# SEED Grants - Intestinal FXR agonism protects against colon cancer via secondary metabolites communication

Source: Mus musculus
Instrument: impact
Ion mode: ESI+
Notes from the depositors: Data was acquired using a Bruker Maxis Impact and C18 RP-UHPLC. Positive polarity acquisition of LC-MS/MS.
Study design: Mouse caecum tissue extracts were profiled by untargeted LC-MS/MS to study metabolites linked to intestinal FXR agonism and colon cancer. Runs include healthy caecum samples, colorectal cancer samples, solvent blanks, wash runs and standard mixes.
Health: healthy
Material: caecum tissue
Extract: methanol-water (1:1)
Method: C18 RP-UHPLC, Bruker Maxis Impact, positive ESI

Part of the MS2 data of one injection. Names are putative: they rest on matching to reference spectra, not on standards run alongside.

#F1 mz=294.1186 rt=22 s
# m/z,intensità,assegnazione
276.1497,1,
258.1293,2,
231.1328,1,
230.1391,12,
212.1288,4,
210.1120,2,
187.0789,1,
181.0669,1,
166.0857,1,
165.0760,2,
161.0671,2,
145.0674,2,
144.1037,2,
144.0654,34,C6H10NO3+ (C5H10O5 lost)
143.0539,2,
139.0589,6,
138.0549,100,C7H8NO2+ (C4H12O6 lost)
136.0735,2,
132.1050,3,
127.0556,1,
126.0562,15,
116.1053,2,
109.0283,3,
101.0249,1,
100.0770,2,
99.0470,2,
98.0957,2,
98.0596,6,C5H8NO+ (C6H12O7 lost)
98.0323,1,
97.0520,2,
97.0313,5,
96.0449,13,C5H6NO+ (C6H14O7 lost)
86.0971,3,
84.0463,7,
81.0314,2,
80.0483,1,
Likely formula C11H19NO8 ([M+H]+, ion C11H20NO8+).
Ranked candidates for C11H19NO8 [M+H]+: N-Acetylmuramic Acid, CC(=O)NC1C(O)OC(CO)C(O)C1OC(C)C(=O)O 0.49; something else 0.51

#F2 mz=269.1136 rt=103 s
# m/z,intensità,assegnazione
219.1112,4,
205.0981,34,C11H13N2O2+ (CH2O2 + H2O lost)
191.0523,3,
190.9616,4,
185.0999,3,
179.0888,16,
178.0863,100,C10H12NO2+ (C2H5NO3 lost)
167.0167,3,
162.0956,6,
161.1080,13,C10H13N2+ (C2H4O5 lost)
160.0758,14,C10H10NO+ (C2H7NO4 lost)
135.0999,4,
134.1505,3,
134.0968,87,C9H12N+ (C3H5NO5 lost)
133.0884,5,
132.0857,4,
131.0459,3,
124.0328,3,
118.0673,4,
117.0700,7,C9H9+ (C3H8N2O5 lost)
114.9189,3,
110.0330,3,
108.0914,3,
107.0835,11,
106.0629,4,
105.0753,4,
93.0554,5,C3H9O3+ (C9H8N2O2 lost)
91.0560,3,
Likely formula C12H16N2O5 ([M+H]+, ion C12H17N2O5+). Class: Carboxylic acids and derivatives.
Ranked candidates for C12H16N2O5 [M+H]+: NC(CCCCn1c(C=O)ccc1C(=O)O)C(=O)O (in silico) 0.19; something else 0.81

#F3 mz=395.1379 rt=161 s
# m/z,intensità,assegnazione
395.1369,79,C17H23N4O5S+ (precursor)
329.1627,3,
305.1034,4,C17H13N4O2+ (H10O3S lost)
280.0957,2,
279.0924,13,C14H17NO3S+•
273.0637,3,
272.0595,26,C11H14NO5S+ (C6H9N3 lost)
241.1467,2,
239.1293,3,
224.0911,4,
215.1248,2,
213.1144,6,
210.1149,8,
208.0972,8,C11H14NO3+ (C6H9N3O2S lost)
206.0387,3,
205.0440,3,
204.0438,100,
193.1019,3,
192.1009,7,
187.0333,2,
186.0342,23,
174.0910,6,C11H12NO+
157.0130,2,
156.0112,56,C6H6NO2S+
125.0890,4,
125.0432,3,
124.0878,35,C6H10N3+
124.0393,3,
122.0706,4,
117.0545,18,C5H9O3+
108.0451,37,C6H6NO+
103.0589,2,
100.0461,3,
99.0451,22,
95.0600,4,
93.0580,7,
Likely formula C17H22N4O5S ([M+H]+, ion C17H23N4O5S+).
Ranked candidates for C17H22N4O5S [M+H]+: Cc1cc(C)nc(NS(=O)(=O)c2ccc(NC3CC(O)C(CO)O3)cc2)n1 (in silico) 0.17; something else 0.83

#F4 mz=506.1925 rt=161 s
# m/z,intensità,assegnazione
489.1690,13,
479.1982,8,
478.1983,19,C26H28N3O6+ (CO lost)
461.1783,9,
434.1805,8,
433.1705,12,
432.2006,9,
415.1608,6,
395.0939,6,
383.1214,7,
367.1478,6,
324.1398,6,C23H18NO+ (C4H10N2O6 lost)
316.1347,14,
315.1328,100,C17H19N2O4+ (C10H9NO3 lost)
298.1086,29,C17H16NO4+
293.0977,6,
286.1124,13,
270.1200,13,C12H18N2O5+•
269.1275,75,C16H17N2O2+
256.0947,7,
255.1248,6,
254.1187,39,C16H16NO2+
252.1027,15,C16H14NO2+
214.1009,6,
210.0647,7,
187.0066,8,
181.0970,6,C9H13N2O2+
171.1139,7,
165.0515,7,C4H9N2O5+
160.0765,10,C10H10NO+
147.1205,6,
146.0596,9,C9H8NO+
136.0778,26,
120.0803,13,C8H10N+
119.0721,8,
119.0508,8,
Likely formula C27H27N3O7 ([M+H]+, ion C27H28N3O7+). Class: Carboxylic acids and derivatives.
Ranked candidates for C27H27N3O7 [M+H]+: NC1Cc2ccc(O)c(c2)Oc2ccc(cc2)CC(C(=O)O)NC(=O)C(Cc2ccc(O)cc2)NC1=O (in silico) 0.14; NC1Cc2ccc(cc2)Oc2cc(ccc2O)CC(C(=O)O)N=C(O)C(Cc2ccc(O)cc2)N=C1O (in silico) 0.03; something else 0.83

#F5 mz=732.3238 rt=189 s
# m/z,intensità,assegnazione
651.2612,15,C36H35F2N7OS+•
650.2571,29,
648.7729,11,
648.2746,17,
647.7737,32,
647.2725,49,
633.2367,14,C35H31F2N8S+ (C2H13NO3 lost)
551.2081,20,C33H29F2N4S+ (C4H15N5O3 lost)
534.1653,25,
526.2723,10,
440.1788,12,
423.1349,23,
406.1084,11,
349.1920,10,
343.1828,10,
329.1248,10,
307.0703,14,
302.1122,14,
281.1253,12,
257.1588,23,
240.1341,28,
239.1494,29,C11H19N4O2+
237.0834,11,
232.0754,14,
228.1340,12,
226.1189,11,
218.0898,12,
208.0769,22,
201.0691,81,
174.0801,24,
173.0723,100,
171.1121,14,
143.1169,45,
129.1034,34,
117.1067,11,C7H14F+
116.0657,15,
C37H44F2N9O3S+ fits the precursor and fragments; [M+H]+ of C37H43F2N9O3S. Structure not assigned.

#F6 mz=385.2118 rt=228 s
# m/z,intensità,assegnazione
385.2106,2,C22H29N2O4+ (precursor)
238.1626,2,
237.1604,32,C13H21N2O2+ (C9H8O2 lost)
222.1408,1,
221.1380,12,
220.1333,100,C13H18NO2+ (C9H11NO2 lost)
219.1491,2,
150.0626,3,
149.0593,38,C9H9O2+
121.0651,20,C8H9O+
107.0497,4,C7H7O+
103.0531,1,
93.0695,1,
Composition C22H29N2O4+; not identified further.

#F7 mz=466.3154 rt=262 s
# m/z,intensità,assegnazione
413.2826,10,
412.2837,59,C26H38NO3+ (3 H2O lost)
355.2647,27,C24H35O2+ (C2H9NO4 lost)
338.2553,18,
337.2524,100,C24H33O+ (C2H11NO5 lost)
319.2431,52,C24H31+ (C2H13NO6 lost)
304.1935,11,
295.2373,13,
281.1893,11,
257.1873,11,
255.1728,10,
253.1989,12,
253.1584,10,
239.1803,18,C18H23+
238.1414,14,
227.1453,12,
213.1618,19,
213.1269,11,
201.1612,11,
200.1472,11,
199.1490,17,C15H19+
185.1306,14,
183.1070,17,
173.1319,26,C13H17+
171.1142,13,
163.1103,11,
161.1326,45,C12H17+
159.1191,24,
158.1211,14,
157.1012,13,C12H13+
147.1178,32,C11H15+
145.1033,10,
133.1007,20,C10H13+
121.1009,11,C9H13+
119.0851,14,
109.1004,10,
C26H43NO6, [M+H]+: glycohyocholic acid or an isomer (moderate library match). CC(CCC(=O)NCC(=O)O)C1CCC2C3C(O)C(O)C4CC(O)CCC4(C)C3CCC12C

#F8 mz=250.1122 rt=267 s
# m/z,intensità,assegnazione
250.1146,3,C11H16N5S+ (precursor)
232.1511,2,
224.0914,2,
224.0424,2,
212.1035,2,
211.0262,2,
206.9002,2,
203.0606,1,
196.0376,2,
195.0515,4,
194.0505,3,
184.0420,5,
183.0516,9,
182.1059,2,
182.0500,100,C6H8N5S+ (C5H8 lost)
181.1877,2,
167.0242,7,
166.0304,2,
165.0229,18,C6H5N4S+ (C5H11N lost)
164.0573,2,
161.0294,2,
152.0542,3,
150.0025,2,
142.0215,1,
138.0139,1,
135.0495,6,
134.0739,3,
134.0455,47,C5H4N5+ (C6H12S lost)
123.0601,2,
121.0649,2,
119.0804,1,
119.0391,2,
118.0658,2,
109.0535,3,
107.0362,3,
Likely formula C11H15N5S ([M+H]+, ion C11H16N5S+).
Ranked candidates for C11H15N5S [M+H]+: N-(3-methylbut-2-enyl)-2-methylsulfanyl-7H-purin-6-amine, CSc1nc(NCC=C(C)C)c2[nH]cnc2n1 0.34; something else 0.66

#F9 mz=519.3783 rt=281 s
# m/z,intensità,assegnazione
519.3781,100,C30H51N2O5+ (precursor)
503.3721,7,
502.3695,21,
501.4242,4,
501.3666,71,C30H49N2O4+ (H2O lost)
483.3629,6,
467.3122,5,
437.3047,4,C29H41O3+ (CH10N2O2 lost)
419.2937,4,C29H39O2+ (CH12N2O3 lost)
411.2908,3,C27H39O3+ (C3H12N2O2 lost)
409.3049,4,C23H41N2O4+ (C7H10O lost)
355.2693,4,
338.2600,5,
337.2492,11,C19H33N2O3+ (C11H18O2 lost)
319.2418,5,
229.1558,8,
219.1369,4,C14H19O2+
215.1427,4,C15H19O+
213.1636,5,C16H21+
211.1460,4,
209.1362,3,
203.1422,6,C14H19O+
189.1659,3,
187.1513,3,
187.1108,5,C13H15O+
185.1322,5,C14H17+
176.1603,4,
175.1552,4,
173.1299,7,
171.1157,3,
169.1021,4,C13H13+
147.1112,20,
133.1018,3,C10H13+
130.0862,13,C6H12NO2+
129.1040,9,
105.0697,5,C8H9+
Composition C30H51N2O5+; not identified further.
Ranked candidates: Lys-bMCA, CC(CCC(=O)NC(CCCCN)C(=O)O)C1CCC2C3C(O)C(O)C4CC(O)CCC4(C)C3CCC12C as [M+H-H2O]+ (in silico) 0.12; CC(CCC(=O)NC(CCCCN)C(=O)O)C12CCC3C4C(O)CC5CC(O)CCC5(C)C4CCC31C2 as [M+H]+ 0.08; something else 0.80

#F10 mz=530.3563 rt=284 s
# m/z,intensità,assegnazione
530.3589,58,C30H48N3O5+ (precursor)
528.3428,3,
514.3423,4,
513.3546,30,C30H47N3O4+•
512.3481,76,C30H46N3O4+ (H2O lost)
495.3394,13,
494.3393,55,C30H44N3O3+ (2 H2O lost)
476.3306,3,
467.3462,3,
453.1217,3,
449.3293,4,
448.3323,5,C29H42N3O+ (CH6O4 lost)
413.2937,3,
413.2650,4,
411.2268,5,
405.0893,3,
352.1193,3,
339.3472,2,
326.1886,3,
321.2646,6,C17H37O5+
233.1699,3,
225.1087,2,
215.1847,3,
195.1344,3,
191.1288,3,
191.0757,3,
175.1475,2,
171.1156,4,
164.0762,3,
159.1204,3,
156.0766,100,C6H10N3O2+
142.9374,10,
130.0840,3,
111.0671,5,
110.0716,23,C5H8N3+
93.0430,3,
C30H47N3O5, [M+H]+: His-DCA or an isomer (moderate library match). CC(CCC(=O)NC(Cc1c[nH]cn1)C(=O)O)C1CCC2C3CCC4CC(O)CCC4(C)C3CC(O)C12C Ambiguous: His-CDCA (CC(CCC(=O)NC(Cc1c[nH]cn1)C(=O)O)C1CCC2C3C(O)CC4CC(O)CCC4(C)C3CCC12C) fits too.

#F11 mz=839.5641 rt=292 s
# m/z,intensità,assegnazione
837.5302,2,
747.3076,2,
690.7238,2,
679.3894,2,
669.3565,1,
642.4056,2,
614.9138,1,
527.2999,2,
485.2208,1,
481.2448,2,
472.3164,2,
449.2897,8,C26H41O6+
448.2717,2,
447.2691,12,C33H35O+
443.2320,2,
433.2808,4,
432.2809,18,
431.4406,1,
431.3482,1,
431.2769,100,C24H40NaO5+
429.2596,14,
428.2583,3,
427.2519,4,C19H39O10+
389.2182,2,
374.2751,2,
369.1850,2,
355.2550,2,
313.9977,1,
271.1732,1,
261.1531,2,
217.0832,1,
216.1373,2,
185.1142,2,
136.0725,2,
129.1033,2,
119.0529,2,
Composition C48H80NaO10+; not identified further. Class: Steroids and steroid derivatives.

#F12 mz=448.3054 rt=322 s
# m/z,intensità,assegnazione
431.3034,10,
430.2920,32,
412.2872,27,
355.2626,55,C24H35O2+ (C2H7NO3 lost)
338.2570,27,
337.2523,100,C24H33O+ (C2H9NO4 lost)
320.2452,7,
319.2423,26,C24H31+ (C2H11NO5 lost)
309.2574,8,C23H33+ (C3H9NO5 lost)
297.2230,6,
285.2184,11,
281.1870,7,
279.2108,7,
267.2101,13,C20H27+ (C6H15NO5 lost)
255.1742,8,C18H23O+ (C8H19NO4 lost)
251.1814,6,
243.1724,17,
241.1917,8,
241.1580,8,C17H21O+
239.1804,9,C18H23+
229.1571,19,
227.1761,14,
227.1427,13,C16H19O+
225.1612,8,
223.1487,15,C17H19+
213.1636,15,C16H21+
211.1474,17,C16H19+
199.1460,8,
189.1257,6,
173.1327,8,C13H17+
171.1152,6,
159.1145,10,
158.0814,7,C7H12NO3+
151.1113,9,C10H15O+
145.1003,11,C11H13+
107.0862,12,C8H11+
Composition C26H42NO5+; not identified further.
